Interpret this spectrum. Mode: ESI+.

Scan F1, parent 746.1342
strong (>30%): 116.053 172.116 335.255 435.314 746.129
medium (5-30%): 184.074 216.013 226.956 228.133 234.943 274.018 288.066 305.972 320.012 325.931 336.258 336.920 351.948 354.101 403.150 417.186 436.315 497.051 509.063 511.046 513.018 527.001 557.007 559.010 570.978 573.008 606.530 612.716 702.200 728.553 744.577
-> Unassigned. Elutes at 12.2 min.

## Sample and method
Source: Streptococcus sobrinus
Instrument: maXis
Material: biofilm extract
Dataset: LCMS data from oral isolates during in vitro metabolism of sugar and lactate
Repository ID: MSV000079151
